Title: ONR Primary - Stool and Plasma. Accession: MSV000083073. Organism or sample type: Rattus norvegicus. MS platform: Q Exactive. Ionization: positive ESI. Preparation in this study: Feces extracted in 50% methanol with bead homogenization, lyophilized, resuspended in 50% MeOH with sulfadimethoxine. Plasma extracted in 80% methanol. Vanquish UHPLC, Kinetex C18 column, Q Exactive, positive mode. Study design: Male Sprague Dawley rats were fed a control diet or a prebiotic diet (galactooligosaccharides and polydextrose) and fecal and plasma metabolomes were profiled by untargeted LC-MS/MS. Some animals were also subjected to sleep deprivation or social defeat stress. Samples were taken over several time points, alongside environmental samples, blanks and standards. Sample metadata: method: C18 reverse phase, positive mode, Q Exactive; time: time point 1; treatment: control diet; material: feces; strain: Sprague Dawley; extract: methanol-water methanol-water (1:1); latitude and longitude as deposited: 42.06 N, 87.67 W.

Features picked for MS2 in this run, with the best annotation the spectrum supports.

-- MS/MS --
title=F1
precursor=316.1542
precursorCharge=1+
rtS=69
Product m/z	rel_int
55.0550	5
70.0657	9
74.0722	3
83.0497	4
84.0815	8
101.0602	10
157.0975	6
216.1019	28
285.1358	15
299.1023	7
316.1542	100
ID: Composition C18H22NO4+; not identified further. (p = 0.98).
Assigned peaks: 55.0550: C4H7+; 70.0657: C4H8N+; 83.0497: C5H7O+; 84.0815: C5H10N+; 101.0602: C5H9O2+; 216.1019: C13H14NO2+ (C5H8O2 lost); 285.1358: C17H19NO3+•; 316.1542: C18H22NO4+ (precursor)

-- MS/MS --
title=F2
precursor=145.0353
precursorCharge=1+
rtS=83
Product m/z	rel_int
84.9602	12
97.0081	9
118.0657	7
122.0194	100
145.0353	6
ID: Unassigned.

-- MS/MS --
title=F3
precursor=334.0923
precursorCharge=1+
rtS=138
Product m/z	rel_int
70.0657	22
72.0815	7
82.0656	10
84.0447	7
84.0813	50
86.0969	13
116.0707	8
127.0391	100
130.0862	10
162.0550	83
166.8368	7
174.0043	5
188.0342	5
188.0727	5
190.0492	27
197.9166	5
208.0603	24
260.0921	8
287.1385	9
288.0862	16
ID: Formula C16H15NO7 ([M+H]+), rings plus double bonds: 10. No structure assigned.
Assigned peaks: 70.0657: C4H8N+; 72.0815: C4H10N+; 82.0656: C5H8N+; 84.0447: C4H6NO+; 84.0813: C5H10N+; 116.0707: C5H10NO2+; 127.0391: C6H7O3+; 162.0550: C9H8NO2+ (C7H8O5 lost); 174.0043: C5H4NO6+ (C11H12O lost); 188.0342: C10H6NO3+ (C6H10O4 lost); 208.0603: C10H10NO4+ (C6H6O3 lost); 260.0921: C14H14NO4+ (C2H2O3 lost); 288.0862: C15H14NO5+ (CH2O2 lost)

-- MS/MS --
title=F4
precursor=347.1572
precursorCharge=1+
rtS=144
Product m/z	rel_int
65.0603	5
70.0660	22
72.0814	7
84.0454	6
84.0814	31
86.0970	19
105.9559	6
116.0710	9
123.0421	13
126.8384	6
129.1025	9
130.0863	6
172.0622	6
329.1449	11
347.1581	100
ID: Composition C16H24N2NaO5+; not identified further. Another ion of the same compound would help confirm this. (p = 0.91).
Assigned peaks: 70.0660: C4H8N+; 72.0814: C4H10N+; 84.0454: C4H6NO+; 84.0814: C5H10N+; 86.0970: C5H12N+; 116.0710: C5H10NO2+; 123.0421: C5H8NaO2+; 129.1025: C6H13N2O+; 130.0863: C6H12NO2+; 347.1581: C16H24N2NaO5+ (precursor)

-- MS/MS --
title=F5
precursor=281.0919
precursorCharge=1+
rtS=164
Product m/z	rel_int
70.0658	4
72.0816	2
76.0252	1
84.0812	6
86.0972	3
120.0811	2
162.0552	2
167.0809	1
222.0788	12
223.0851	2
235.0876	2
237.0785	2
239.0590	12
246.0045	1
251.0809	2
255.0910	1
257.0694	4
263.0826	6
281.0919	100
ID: Ion C16H13N2O3+, likely [M+H]+ of C16H12N2O3; structure open. (p = 0.85).
Assigned peaks: 162.0552: C9H8NO2+ (C7H5NO lost); 222.0788: C14H10N2O+•; 235.0876: C15H11N2O+ (CH2O2 lost); 237.0785: C15H11NO2+•; 239.0590: C14H9NO3+•; 251.0809: C15H11N2O2+ (CH2O lost); 263.0826: C16H11N2O2+ (H2O lost); 281.0919: C16H13N2O3+ (precursor)

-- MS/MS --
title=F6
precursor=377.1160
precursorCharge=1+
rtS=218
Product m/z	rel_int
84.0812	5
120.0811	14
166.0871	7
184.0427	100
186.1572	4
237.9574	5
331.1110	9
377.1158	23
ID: C18H21N2O5S+ fits the precursor and fragments; [M+H]+ of C18H20N2O5S. Structure not assigned.
Assigned peaks: 84.0812: C5H10N+; 120.0811: C8H10N+; 166.0871: C9H12NO2+; 184.0427: C8H10NO2S+ (C10H11NO3 lost); 331.1110: C17H19N2O3S+ (CH2O2 lost); 377.1158: C18H21N2O5S+ (precursor)

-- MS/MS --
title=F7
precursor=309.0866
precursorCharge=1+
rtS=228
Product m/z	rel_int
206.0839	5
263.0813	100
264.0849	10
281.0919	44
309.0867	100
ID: Composition C17H13N2O4+; not identified further. (p = 0.99).
Assigned peaks: 263.0813: C16H11N2O2+ (CH2O2 lost); 281.0919: C16H13N2O3+ (CO lost); 309.0867: C17H13N2O4+ (precursor)

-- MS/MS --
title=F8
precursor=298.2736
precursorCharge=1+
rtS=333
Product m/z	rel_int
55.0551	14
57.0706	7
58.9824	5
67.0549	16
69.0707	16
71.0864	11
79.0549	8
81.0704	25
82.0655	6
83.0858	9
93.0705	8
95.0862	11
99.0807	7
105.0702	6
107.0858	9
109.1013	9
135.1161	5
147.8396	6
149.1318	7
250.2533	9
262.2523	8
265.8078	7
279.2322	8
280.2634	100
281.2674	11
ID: Ion C18H36NO2+, likely [M+H]+ of C18H35NO2; structure open. (p = 0.92).
Assigned peaks: 55.0551: C4H7+; 57.0706: C4H9+; 67.0549: C5H7+; 69.0707: C5H9+; 71.0864: C5H11+; 79.0549: C6H7+; 81.0704: C6H9+; 82.0655: C5H8N+; 83.0858: C6H11+; 93.0705: C7H9+; 95.0862: C7H11+; 99.0807: C6H11O+ (C12H25NO lost); 105.0702: C8H9+ (C10H27NO2 lost); 107.0858: C8H11+ (C10H25NO2 lost); 109.1013: C8H13+ (C10H23NO2 lost); 135.1161: C10H15+ (C8H21NO2 lost); 149.1318: C11H17+ (C7H19NO2 lost); 250.2533: C17H32N+ (CH4O2 lost); 262.2523: C18H32N+ (2 H2O lost); 280.2634: C18H34NO+ (H2O lost)

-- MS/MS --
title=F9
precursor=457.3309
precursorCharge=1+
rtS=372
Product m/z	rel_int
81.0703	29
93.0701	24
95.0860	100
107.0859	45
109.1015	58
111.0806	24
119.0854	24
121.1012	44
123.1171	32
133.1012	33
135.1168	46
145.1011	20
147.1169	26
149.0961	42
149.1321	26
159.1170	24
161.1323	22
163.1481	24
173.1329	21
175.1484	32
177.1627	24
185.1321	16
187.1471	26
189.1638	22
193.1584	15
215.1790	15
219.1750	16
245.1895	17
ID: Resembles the [M+H]+ spectrum of 2a-Acetoxy-3,22-stictandione (CC(=O)OC1CC2(C)C(CCC3(C)C2CCC2C4(C)CCC(C)(C)C(=O)C4CCC23C)C(C)(C)C1=O, m/z 499.3782); the precursor differs by -C3H6. So [M+H]+ of C29H44O4. The formula is firmer than the structure.
Assigned peaks: 81.0703: C6H9+; 93.0701: C7H9+; 95.0860: C7H11+; 107.0859: C8H11+; 109.1015: C8H13+; 111.0806: C7H11O+; 119.0854: C9H11+; 121.1012: C9H13+; 123.1171: C9H15+; 133.1012: C10H13+; 135.1168: C10H15+; 145.1011: C11H13+; 147.1169: C11H15+; 149.0961: C10H13O+; 149.1321: C11H17+; 159.1170: C12H15+; 161.1323: C12H17+; 163.1481: C12H19+; 173.1329: C13H17+; 175.1484: C13H19+; 189.1638: C14H21+; 215.1790: C16H23+; 219.1750: C15H23O+; 245.1895: C17H25O+

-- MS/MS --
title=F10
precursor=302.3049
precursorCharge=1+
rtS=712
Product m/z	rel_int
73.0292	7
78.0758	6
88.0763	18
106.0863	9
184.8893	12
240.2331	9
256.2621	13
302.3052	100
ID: Composition C18H40NO2+; not identified further. Class: Fatty Acyls. (p = 1.00).
Assigned peaks: 73.0292: C3H5O2+; 240.2331: C15H30NO+ (C3H10O lost); 302.3052: C18H40NO2+ (precursor)
